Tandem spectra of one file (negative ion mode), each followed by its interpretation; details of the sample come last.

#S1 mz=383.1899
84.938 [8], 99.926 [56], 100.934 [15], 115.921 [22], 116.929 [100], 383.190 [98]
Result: Not annotated. Collision energy 27.5.

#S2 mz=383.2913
59.014 [10] C2H3O2-, 83.061 [2] C4H7N2-, 101.072 [8] C4H9N2O-, 109.041 [5] C5H5N2O-, 127.051 [41] C5H7N2O2-, 128.035 [7] C5H6NO3-, 145.062 [39] C5H9N2O3-, 237.223 [3] C16H29O-, 254.249 [29] C16H32NO-, 254.274 [1], 280.264 [1], 321.291 [43] C20H37N2O- loss of CH2O3, 365.283 [4], 383.292 [100] C21H39N2O4- (precursor)
Result: Ion formula C21H39N2O4-; adduct and structure open. Class: Carboxylic acids and derivatives. (p = 1.00). Collision energy 27.5.

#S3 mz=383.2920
58.030 [9] C2H4NO-, 70.030 [18] C3H4NO-, 87.056 [3] C3H7N2O-, 96.009 [20] C4H2NO2-, 113.036 [13] C4H5N2O2-, 114.020 [25] C4H4NO3-, 131.046 [18] C4H7N2O3-, 244.044 [1], 268.265 [40] C17H34NO-, 285.809 [1], 294.281 [3] C19H36NO- loss of C2H3NO3, 337.347 [5], 365.282 [35] C21H37N2O3- loss of H2O, 383.292 [100] C21H39N2O4- (precursor)
Result: Ion formula C21H39N2O4-; adduct and structure open. (p = 1.00). Collision energy 27.5.

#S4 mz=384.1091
68.998 [30] C3HO2-, 86.025 [24] C3H4NO2-, 163.004 [12], 191.035 [77] C10H7O4-, 285.076 [22] C16H13O5- loss of C4H5NO2, 297.077 [16] C17H13O5- loss of C3H5NO2, 298.073 [14] C16H12NO5- loss of C4H6O2, 310.072 [13] C17H12NO5- loss of C3H6O2, 326.067 [10] C17H12NO6- loss of C3H6O, 339.087 [61] C19H15O6- loss of CH3NO, 341.101 [16], 356.114 [48] C19H18NO6- loss of CO, 367.083 [84] C20H15O7- loss of NH3, 384.111 [100] C20H18NO7- (precursor)
Result: Tentative composition C20H18NO7-. (p = 0.83). Collision energy 27.5.

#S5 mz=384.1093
86.025 [83] C3H4NO2-, 109.029 [15] C6H5O2-, 137.024 [33] C7H5O3-, 171.045 [11] C11H7O2-, 243.066 [40] C14H11O4-, 254.059 [12] C15H10O4-•, 255.066 [77] C15H11O4-, 267.066 [11] C16H11O4-, 285.077 [100] C16H13O5- loss of C4H5NO2, 297.077 [48] C17H13O5- loss of C3H5NO2, 311.056 [12] C17H11O6- loss of C3H7NO, 366.062 [18], 367.083 [13] C20H15O7- loss of NH3, 384.111 [51] C20H18NO7- (precursor)
Result: Tentative composition C20H18NO7-. (p = 0.87). Collision energy 27.5.

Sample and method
Organism listed for the study: Coptis chinensis
Acquired on: Q Exactive
Project: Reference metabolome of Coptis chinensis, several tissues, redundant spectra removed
